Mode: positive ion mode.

MsmsSpectrum(title="S1", parentMz=298.2016, precursorCharge="1+", mz=[172.1333,173.1173,109.1012,155.1067,81.0701,119.0856,137.0961], intensity=[1.00,0.58,0.41,0.41,0.07,0.05,0.05], assignment=["C9H18NO2+ loss of C7H10O2","C9H17O3+ loss of C7H11NO","C8H13+ loss of C8H15NO4","C9H15O2+ loss of C7H13NO2","C6H9+","C9H11+ loss of C7H17NO4","C9H13O+ loss of C7H15NO3"])
Assignment: Ion formula C16H28NO4+; adduct and structure open. tR 9.2 min.

MsmsSpectrum(title="S2", parentMz=249.1309, precursorCharge="1+", mz=[249.1307,175.0577,189.0734,231.1744,161.0421,163.0577,203.0890,189.1639,133.1012,147.1169,121.1012,231.1198,161.0963,107.0856,203.1796,163.1482,119.0856,198.1404], intensity=[1.00,0.42,0.28,0.14,0.11,0.08,0.08,0.06,0.06,0.06,0.05,0.05,0.04,0.04,0.04,0.04,0.03,0.03], assignment=["C15H21OS+ precursor","C11H11S+ loss of C4H10O","C12H13S+ loss of C3H8O","","C10H9S+ loss of C5H12O","C10H11S+ loss of C5H10O","C13H15S+ loss of C2H6O","C14H21+ loss of COS","","C11H15+ loss of C4H6OS","","C15H19S+ loss of H2O","C11H13O+ loss of C4H8S","C8H11+ loss of C7H10OS","","C12H19+ loss of C3H2OS","C9H11+ loss of C6H10OS",""])
Assignment: Ion formula C15H21OS+; adduct and structure open. tR 9.2 min.

MsmsSpectrum(title="S3", parentMz=354.2639, precursorCharge="1+", mz=[163.0754,140.1070,157.1224,154.1227,105.0335,121.1012,157.0863,95.0856,172.1333,149.0598,99.0441,158.1177,139.1117,304.2272,81.0701,322.2383,93.0699,109.1012], intensity=[1.00,0.49,0.48,0.45,0.40,0.34,0.33,0.30,0.29,0.27,0.26,0.25,0.25,0.21,0.18,0.18,0.17,0.17], assignment=["C10H11O2+ loss of C10H25NO2","","C9H17O2+ loss of C11H19NO2","C9H16NO+","C7H5O+","","C8H13O3+ loss of C12H23NO","C7H11+","C9H18NO2+ loss of C11H18O2","C9H9O2+","C5H7O2+","C8H16NO2+ loss of C12H20O2","C9H15O+","C19H30NO2+ loss of CH6O2","C6H9+","C19H32NO3+ loss of CH4O","C7H9+","C8H13+"])
Assignment: Ion formula C20H36NO4+; adduct and structure open. tR 9.6 min.

MsmsSpectrum(title="S4", parentMz=193.1586, precursorCharge="1+", mz=[175.1482,120.0526,193.1585,133.1013,119.0856,119.0492,147.1169,95.0856,105.0699,107.0856,93.0700,175.1121,81.0701,135.1168,109.1013,91.0543,149.1327,135.0805], intensity=[1.00,0.84,0.68,0.56,0.54,0.52,0.47,0.46,0.40,0.40,0.38,0.37,0.34,0.30,0.27,0.24,0.19,0.19], assignment=["C13H19+ loss of H2O","","C13H21O+ precursor","","C9H11+ loss of C4H10O","","C11H15+ loss of C2H6O","C7H11+ loss of C6H10O","C8H9+ loss of C5H12O","C8H11+ loss of C5H10O","C7H9+ loss of C6H12O","","C6H9+ loss of C7H12O","C10H15+ loss of C3H6O","C8H13+ loss of C5H8O","C7H7+ loss of C6H14O","C11H17+ loss of C2H4O","C9H11O+ loss of C4H10"])
Assignment: Ion formula C13H21O+; adduct and structure open. May be an in-source fragment. tR 9.5 min.

MsmsSpectrum(title="S5", parentMz=412.2331, precursorCharge="1+", mz=[153.0910,85.0649,149.0598,107.0855,93.0699,135.0804,211.0965,109.0648,79.0544,111.0805,105.0335,117.0699,95.0491,97.0648,171.1019,167.1067,81.0700,125.0961], intensity=[1.00,0.80,0.65,0.44,0.41,0.39,0.25,0.22,0.11,0.10,0.08,0.07,0.07,0.06,0.06,0.06,0.05,0.05], assignment=["C9H13O2+","C5H9O+","C9H9O2+","C8H11+","C7H9+","C9H11O+","C11H15O4+","C7H9O+","C6H7+","C7H11O+","C7H5O+","C9H9+","C6H7O+","C6H9O+","C9H15O3+","C10H15O2+","C6H9+","C8H13O+"])
Assignment: Likely formula C21H30O7 ([M+NH4]+, ion C21H34NO7+). tR 9.6 min.
Ranked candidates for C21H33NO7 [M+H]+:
  COC1COC(=O)CC=CC(C)C(OC)COC(=O)C(C)NC(=O)CC=CC1C (0.14)
  none of these (0.86)

MsmsSpectrum(title="S6", parentMz=280.2481, precursorCharge="1+", mz=[151.0966,89.0598,133.0860,263.2220,107.0703], intensity=[1.00,0.79,0.16,0.06,0.05], assignment=["C6H15O4+ loss of C8H19N","","","C14H31O4+ loss of NH3","C4H11O3+ loss of C10H23NO"])
Assignment: Likely formula C14H30O4 ([M+NH4]+, ion C14H34NO4+). Likely class: Organooxygen compounds. tR 9.6 min.
Ranked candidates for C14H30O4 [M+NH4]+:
  2-[2-(2-octoxyethoxy)ethoxy]ethanol, CCCCCCCCOCCOCCOCCO (0.43)
  none of these (0.57)

MsmsSpectrum(title="S7", parentMz=157.1223, precursorCharge="1+", mz=[121.1012,93.0700,139.1118,99.0805,95.0856,81.0701,83.0493,97.0649,121.0649,95.0492,87.0806,157.1222,79.0545,111.1169,97.1012,91.0542,142.0779], intensity=[1.00,0.41,0.33,0.30,0.26,0.17,0.15,0.12,0.11,0.10,0.10,0.10,0.09,0.07,0.06,0.05,0.05], assignment=["","C7H9+ loss of C2H8O2","C9H15O+ loss of H2O","C6H11O+ loss of C3H6O","C7H11+ loss of C2H6O2","C6H9+ loss of C3H8O2","C5H7O+ loss of C4H10O","C6H9O+ loss of C3H8O","","C6H7O+ loss of C3H10O","C5H11O+ loss of C4H6O","C9H17O2+ precursor","C6H7+ loss of C3H10O2","C8H15+ loss of CH2O2","C7H13+ loss of C2H4O2","C7H7+ loss of C2H10O2",""])
Assignment: Ion formula C9H17O2+; adduct and structure open. Co-elutes with S3, which gives this ion as a fragment: possibly formed in the source. tR 9.6 min.

MsmsSpectrum(title="S8", parentMz=284.2222, precursorCharge="1+", mz=[140.1071,158.1177,95.0856,97.1013,123.0805], intensity=[1.00,0.83,0.24,0.13,0.05], assignment=["C8H14NO+ loss of C8H16O2","C8H16NO2+ loss of C8H14O","C7H11+ loss of C9H19NO3","C7H13+ loss of C9H17NO3",""])
Assignment: Ion formula C16H30NO3+; adduct and structure open. tR 9.3 min.

MsmsSpectrum(title="S9", parentMz=398.2903, precursorCharge="1+", mz=[168.1383,182.1540,186.1489,167.1067,107.0855,154.1227,149.0961,380.2798,200.1646,247.0329,362.2690,212.1645,131.0856,172.1332,81.0700,163.0755,109.0648,121.1011], intensity=[1.00,0.54,0.44,0.30,0.27,0.27,0.26,0.26,0.20,0.17,0.15,0.14,0.13,0.12,0.12,0.11,0.11,0.10], assignment=["C10H18NO+","C11H20NO+","C10H20NO2+","C10H15O2+","C8H11+","C9H16NO+","C10H13O+","C22H38NO4+ loss of H2O","C11H22NO2+ loss of C11H18O3","","C22H36NO3+ loss of 2 H2O","C12H22NO2+ loss of C10H18O3","C10H11+","C9H18NO2+","C6H9+","C10H11O2+","C7H9O+",""])
Assignment: Likely formula C22H39NO5 ([M+H]+, ion C22H40NO5+). tR 9.4 min.

MsmsSpectrum(title="S10", parentMz=242.2114, precursorCharge="1+", mz=[242.2116,210.1853,95.0856,81.0701,109.1013,175.1483,83.0857,93.0700,225.1851,133.1012,119.0856,147.1169,97.1013,107.0856,193.1587,105.0699,91.0542,79.0545], intensity=[1.00,0.32,0.30,0.19,0.18,0.14,0.11,0.11,0.11,0.10,0.08,0.06,0.05,0.05,0.05,0.05,0.04,0.04], assignment=["C14H28NO2+ precursor","C13H24NO+ loss of CH4O","C7H11+ loss of C7H17NO2","C6H9+ loss of C8H19NO2","C8H13+ loss of C6H15NO2","C13H19+ loss of CH9NO2","C6H11+ loss of C8H17NO2","C7H9+ loss of C7H19NO2","C14H25O2+ loss of NH3","","C9H11+ loss of C5H17NO2","C11H15+ loss of C3H13NO2","C7H13+ loss of C7H15NO2","C8H11+ loss of C6H17NO2","C13H21O+ loss of CH7NO","C8H9+ loss of C6H19NO2","C7H7+ loss of C7H21NO2","C6H7+ loss of C8H21NO2"])
Assignment: Ion formula C14H28NO2+; adduct and structure open. tR 9.4 min.

MsmsSpectrum(title="S11", parentMz=307.2478, precursorCharge="1+", mz=[89.0598,133.0860,195.1228,243.1017,105.0336,133.0650,105.0700,215.1069,289.1803,151.0966,107.0704,177.1126,95.0856,107.0856,123.0805,289.2163,93.0699,81.0701], intensity=[1.00,0.48,0.44,0.16,0.15,0.15,0.11,0.08,0.08,0.07,0.07,0.07,0.05,0.05,0.05,0.05,0.05,0.04], assignment=["C4H9O2+","","C8H19O5+ loss of C8H16","","","","C8H9+","","","C6H15O4+ loss of C10H20O","C4H11O3+","C8H17O4+ loss of C8H18O","C7H11+","C8H11+","","","C7H9+","C6H9+"])
Assignment: Likely formula C16H34O5 ([M+H]+, ion C16H35O5+). tR 9.6 min.
Ranked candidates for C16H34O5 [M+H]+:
  CCCCCCCCOCCOCCOCCOCCO (0.28)
  none of these (0.72)

MsmsSpectrum(title="S12", parentMz=344.2798, precursorCharge="1+", mz=[230.2117,210.1853,177.1639,195.1745,212.2010,95.0856,81.0701,213.1848,109.1012,121.1013,99.0441,175.1482,228.1961,165.0912,153.0911,107.0856,85.0650,111.0805], intensity=[1.00,0.28,0.26,0.22,0.22,0.18,0.13,0.12,0.11,0.11,0.10,0.10,0.10,0.09,0.09,0.09,0.08,0.08], assignment=["C13H28NO2+ loss of C6H10O2","C13H24NO+ loss of C6H14O3","C13H21+ loss of C6H17NO4","C13H23O+ loss of C6H15NO3","C13H26NO+ loss of C6H12O3","C7H11+","C6H9+","C13H25O2+ loss of C6H13NO2","C8H13+","","C5H7O2+","C13H19+ loss of C6H19NO4","C13H26NO2+ loss of C6H12O2","C10H13O2+ loss of C9H25NO2","C9H13O2+ loss of C10H25NO2","C8H11+","C5H9O+","C7H11O+"])
Assignment: Ion formula C19H38NO4+; adduct and structure open. tR 9.3 min.

MsmsSpectrum(title="S13", parentMz=305.2112, precursorCharge="1+", mz=[95.0856,305.2109,287.2004,229.1590,135.0805,107.0856,93.0700,157.1013,119.0856,133.1012,269.1901,113.0961,81.0701], intensity=[1.00,0.36,0.20,0.07,0.07,0.06,0.06,0.06,0.04,0.04,0.04,0.04,0.04], assignment=["C7H11+","C19H29O3+ precursor","C19H27O2+ loss of H2O","C16H21O+ loss of C3H8O2","C9H11O+ loss of C10H18O2","C8H11+ loss of C11H18O3","C7H9+","C12H13+ loss of C7H16O3","C9H11+ loss of C10H18O3","","C19H25O+ loss of 2 H2O","C7H13O+ loss of C12H16O2","C6H9+"])
Assignment: Ion formula C19H29O3+; adduct and structure open. tR 9.5 min.

MsmsSpectrum(title="S14", parentMz=281.1749, precursorCharge="1+", mz=[263.1644,109.0649,223.1329,121.0648,245.1537,281.1751,95.0855,163.1118,81.0701,107.0856,121.1012,205.1223,93.0700,95.0492,137.0598,123.0804,145.1013,105.0335], intensity=[1.00,0.18,0.14,0.11,0.09,0.08,0.08,0.07,0.07,0.07,0.07,0.06,0.06,0.06,0.05,0.05,0.05,0.05], assignment=["C16H23O3+ loss of H2O","C7H9O+ loss of C9H16O3","C13H19O3+ loss of C3H6O","C8H9O+ loss of C8H16O3","C16H21O2+ loss of 2 H2O","C16H25O4+ precursor","C7H11+ loss of C9H14O4","C11H15O+ loss of C5H10O3","C6H9+","C8H11+ loss of C8H14O4","","C13H17O2+ loss of C3H8O2","C7H9+ loss of C9H16O4","C6H7O+ loss of C10H18O3","C8H9O2+ loss of C8H16O2","","C11H13+ loss of C5H12O4","C7H5O+ loss of C9H20O3"])
Assignment: Likely formula C16H24O4 ([M+H]+, ion C16H25O4+). tR 9.3 min.

MsmsSpectrum(title="S15", parentMz=364.2695, precursorCharge="1+", mz=[85.0649,153.0912,107.0856,135.0805,93.0700,109.0649,163.1330,111.0806,79.0544,97.0649,167.1068,141.0911,170.1178,81.0701,95.0856,125.0962,123.0805,117.0699], intensity=[1.00,0.98,0.36,0.35,0.34,0.19,0.13,0.09,0.09,0.08,0.08,0.08,0.07,0.07,0.06,0.06,0.06,0.06], assignment=["C5H9O+","C9H13O2+","C8H11+","C9H11O+","C7H9+","C7H9O+","C8H19O3+","C7H11O+","C6H7+","C6H9O+","C10H15O2+ loss of C8H23NO4","C8H13O2+","C9H16NO2+ loss of C9H22O4","C6H9+","C7H11+","C8H13O+","","C9H9+"])
Assignment: Likely formula C18H34O6 ([M+NH4]+, ion C18H38NO6+). tR 9.5 min.

MsmsSpectrum(title="S16", parentMz=410.2176, precursorCharge="1+", mz=[183.1016,165.0910,123.0804,147.0804,95.0855,149.0598,93.0699,95.0491,137.0961,119.0855], intensity=[1.00,0.68,0.21,0.20,0.07,0.06,0.06,0.05,0.05,0.04], assignment=["C10H15O3+","C10H13O2+","","C10H11O+","C7H11+","C9H9O2+","C7H9+","C6H7O+","C9H13O+","C9H11+"])
Assignment: Likely formula C21H28O7 ([M+NH4]+, ion C21H32NO7+). tR 9.3 min.

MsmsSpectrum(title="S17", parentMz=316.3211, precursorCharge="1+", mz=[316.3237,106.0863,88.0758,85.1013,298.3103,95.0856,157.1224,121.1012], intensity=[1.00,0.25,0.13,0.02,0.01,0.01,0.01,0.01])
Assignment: Unknown. tR 9.7 min.

MsmsSpectrum(title="S18", parentMz=210.1854, precursorCharge="1+", mz=[210.1853,95.0856,81.0701,109.1012,83.0857,93.0700,121.1012,163.1483,107.0856,133.1013,192.1746,97.1012,175.1481,119.0856,79.0545,84.0810,182.1905,139.1230], intensity=[1.00,0.14,0.12,0.07,0.05,0.04,0.03,0.03,0.03,0.03,0.03,0.03,0.02,0.02,0.02,0.02,0.02,0.02], assignment=["C13H24NO+ precursor","C7H11+ loss of C6H13NO","C6H9+ loss of C7H15NO","C8H13+ loss of C5H11NO","C6H11+ loss of C7H13NO","C7H9+ loss of C6H15NO","","C12H19+ loss of CH5NO","C8H11+ loss of C5H13NO","","C13H22N+ loss of H2O","C7H13+ loss of C6H11NO","C13H19+ loss of H2O + NH3","","C6H7+ loss of C7H17NO","C5H10N+ loss of C8H14O","C12H24N+ loss of CO",""])
Assignment: Ion formula C13H24NO+; adduct and structure open. tR 9.2 min.

MsmsSpectrum(title="S19", parentMz=401.2169, precursorCharge="1+", mz=[111.0441,201.1122,129.0546,101.0598,183.1017,147.0652,83.0493,255.1591], intensity=[1.00,0.99,0.76,0.44,0.34,0.22,0.14,0.07], assignment=["C6H7O2+","C10H17O4+","C6H9O3+","C5H9O2+","C10H15O3+","C6H11O4+","C5H7O+","C14H23O4+ loss of C6H10O4"])
Assignment: Ion formula C20H33O8+; adduct and structure open. Likely class: Carboxylic acids and derivatives. tR 9.6 min.

MsmsSpectrum(title="S20", parentMz=368.2794, precursorCharge="1+", mz=[154.1227,172.1333,196.1697,109.1012,168.1384,95.0856,123.1168,140.1070,214.1803,186.1490,107.0856,350.2720,81.0701,158.1177,200.1646,119.0856], intensity=[1.00,0.62,0.17,0.13,0.13,0.09,0.08,0.08,0.08,0.08,0.07,0.07,0.06,0.05,0.05,0.04], assignment=["C9H16NO+","C9H18NO2+ loss of C12H20O2","C12H22NO+ loss of C9H16O3","C8H13+","C10H18NO+","C7H11+","C9H15+","C8H14NO+","C12H24NO2+ loss of C9H14O2","C10H20NO2+ loss of C11H18O2","C8H11+","","C6H9+","C8H16NO2+","C11H22NO2+ loss of C10H16O2","C9H11+"])
Assignment: Ion formula C21H38NO4+; adduct and structure open. tR 9.6 min.

MsmsSpectrum(title="S21", parentMz=440.2644, precursorCharge="1+", mz=[167.1067,163.0754,85.0649,107.0855,185.1173,149.0962,105.0335,109.0649,239.1278,121.1012,125.0961,95.0492,131.0856,139.1118,95.0856,123.0805,376.2459,153.0911], intensity=[1.00,0.76,0.73,0.20,0.20,0.20,0.15,0.15,0.14,0.14,0.10,0.08,0.07,0.07,0.06,0.06,0.06,0.06], assignment=["C10H15O2+","C10H11O2+","C5H9O+","C8H11+","C10H17O3+","C10H13O+","C7H5O+","C7H9O+","C13H19O4+","","C8H13O+","C6H7O+","C10H11+","C9H15O+","C7H11+","","","C9H13O2+"])
Assignment: Likely formula C23H34O7 ([M+NH4]+, ion C23H38NO7+). tR 9.4 min.

MsmsSpectrum(title="S22", parentMz=426.2845, precursorCharge="1+", mz=[153.0911,171.1016,111.0805], intensity=[1.00,0.44,0.16], assignment=["C9H13O2+","C9H15O3+","C7H11O+"])
Assignment: Likely formula C23H36O6 ([M+NH4]+, ion C23H40NO6+). tR 9.6 min.

MsmsSpectrum(title="S23", parentMz=412.2695, precursorCharge="1+", mz=[95.0492,157.0862,183.1017,139.0754,165.0912,184.1051,221.1538,203.1432,121.1012,93.0699,140.1070,133.1012,185.1068,166.0945,123.0804,111.0805,101.0597,129.0547], intensity=[1.00,0.75,0.60,0.56,0.45,0.40,0.38,0.37,0.32,0.30,0.30,0.28,0.28,0.27,0.27,0.25,0.24,0.24], assignment=["C6H7O+","C8H13O3+","C10H15O3+","C8H11O2+","C10H13O2+","","C14H21O2+ loss of C8H17NO4","C14H19O+","","C7H9+","","","","","","C7H11O+","C5H9O2+","C6H9O3+"])
Assignment: Ion formula C22H38NO6+; adduct and structure open. tR 9.3 min.

MsmsSpectrum(title="S24", parentMz=338.1962, precursorCharge="1+", mz=[183.1017,165.0911,123.0805,147.0805,95.0856,93.0700,137.0962,95.0492,119.0856,199.1327,99.0441,81.0701], intensity=[1.00,0.74,0.23,0.22,0.09,0.08,0.06,0.06,0.05,0.05,0.04,0.04], assignment=["C10H15O3+ loss of C8H13NO2","C10H13O2+ loss of C8H15NO3","","C10H11O+ loss of C8H17NO4","C7H11+","C7H9+","C9H13O+","C6H7O+","C9H11+","C11H19O3+ loss of C7H9NO2","C5H7O2+","C6H9+"])
Assignment: Ion formula C18H28NO5+; adduct and structure open. tR 9.4 min.

MsmsSpectrum(title="S25", parentMz=458.3114, precursorCharge="1+", mz=[251.1643,233.1538,191.1431,215.1432,99.0441,175.1118,173.1325,269.1747,109.0648,151.1119,107.0856,167.1068,149.0963,153.0911,123.0804,85.0649,95.0856,133.1012], intensity=[1.00,0.49,0.27,0.23,0.16,0.16,0.16,0.15,0.14,0.13,0.13,0.13,0.11,0.11,0.11,0.11,0.11,0.10], assignment=["C15H23O3+","C15H21O2+","C13H19O+","C15H19O+","C5H7O2+","C12H15O+","C13H17+","C15H25O4+ loss of C9H19NO3","C7H9O+","C10H15O+","C8H11+","C10H15O2+","C10H13O+","C9H13O2+","","C5H9O+","C7H11+",""])
Assignment: Ion formula C24H44NO7+; adduct and structure open. tR 9.4 min.

MsmsSpectrum(title="S26", parentMz=301.1647, precursorCharge="1+", mz=[113.0598,153.1275,135.1169,95.0856,85.0649,81.0701,107.0856,283.2099,121.1012], intensity=[1.00,0.08,0.07,0.07,0.05,0.05,0.04,0.04,0.04], assignment=["C6H9O2+ loss of C9H16O4","C10H17O+ loss of C5H8O5","C10H15+ loss of C5H10O6","C7H11+","C5H9O+","C6H9+","C8H11+ loss of C7H14O6","",""])
Assignment: Ion formula C15H25O6+; adduct and structure open. This ion alone may not settle the call. tR 9.3 min.

MsmsSpectrum(title="S27", parentMz=286.2742, precursorCharge="1+", mz=[268.2637,142.1227,153.0911,100.0757,86.0602,269.1751,151.1118], intensity=[1.00,0.29,0.18,0.15,0.06,0.06,0.05], assignment=["C17H34NO+ loss of H2O","C8H16NO+ loss of C9H20O","","C5H10NO+ loss of C12H26O","C4H8NO+","","C10H15O+ loss of C7H21NO"])
Assignment: Likely formula C17H35NO2 ([M+H]+, ion C17H36NO2+). tR 9.3 min.

MsmsSpectrum(title="S28", parentMz=486.3430, precursorCharge="1+", mz=[251.1643,85.0649,99.0442,107.0856,153.0911,167.1068,109.0649,183.1019,233.1537,165.0911,95.0492,123.0805,95.0856,93.0700,133.1013,151.1119,149.0964,111.0806], intensity=[1.00,0.70,0.63,0.59,0.59,0.56,0.54,0.49,0.48,0.45,0.44,0.43,0.42,0.41,0.38,0.38,0.37,0.35], assignment=["C15H23O3+","C5H9O+","C5H7O2+","C8H11+","C9H13O2+","C10H15O2+","C7H9O+","C10H15O3+","C15H21O2+","C10H13O2+","C6H7O+","","C7H11+","C7H9+","","C10H15O+","C10H13O+","C7H11O+"])
Assignment: Ion formula C26H48NO7+; adduct and structure open. tR 9.4 min.

MsmsSpectrum(title="S29", parentMz=249.1848, precursorCharge="1+", mz=[249.1844,139.1118,111.0805,121.1012,231.1745,133.1012,189.1639,173.1326,119.0856,187.1482,175.0578,147.1169,203.1797,213.1638,95.0856,107.0856,109.1012,161.0421], intensity=[1.00,0.61,0.42,0.39,0.37,0.31,0.26,0.25,0.25,0.21,0.20,0.18,0.17,0.15,0.13,0.13,0.13,0.12], assignment=["C16H25O2+ precursor","C9H15O+ loss of C7H10O","C7H11O+ loss of C9H14O","","C16H23O+ loss of H2O","","C14H21+ loss of C2H4O2","C13H17+ loss of C3H8O2","C9H11+ loss of C7H14O2","C14H19+ loss of C2H6O2","","C11H15+ loss of C5H10O2","C15H23+ loss of CH2O2","C16H21+ loss of 2 H2O","C7H11+ loss of C9H14O2","C8H11+ loss of C8H14O2","C8H13+ loss of C8H12O2",""])
Assignment: Likely formula C16H24O2 ([M+H]+, ion C16H25O2+). tR 9.6 min.

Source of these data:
Source given for the study: environmental samples
Instrument: Q Exactive
Study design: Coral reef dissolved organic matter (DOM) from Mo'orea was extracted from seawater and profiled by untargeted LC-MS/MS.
Material: seawater DOM (PPL extract)
Method: Q Exactive LC-MS/MS, PPL extract
Setting: coral reef, Mo'orea
Title: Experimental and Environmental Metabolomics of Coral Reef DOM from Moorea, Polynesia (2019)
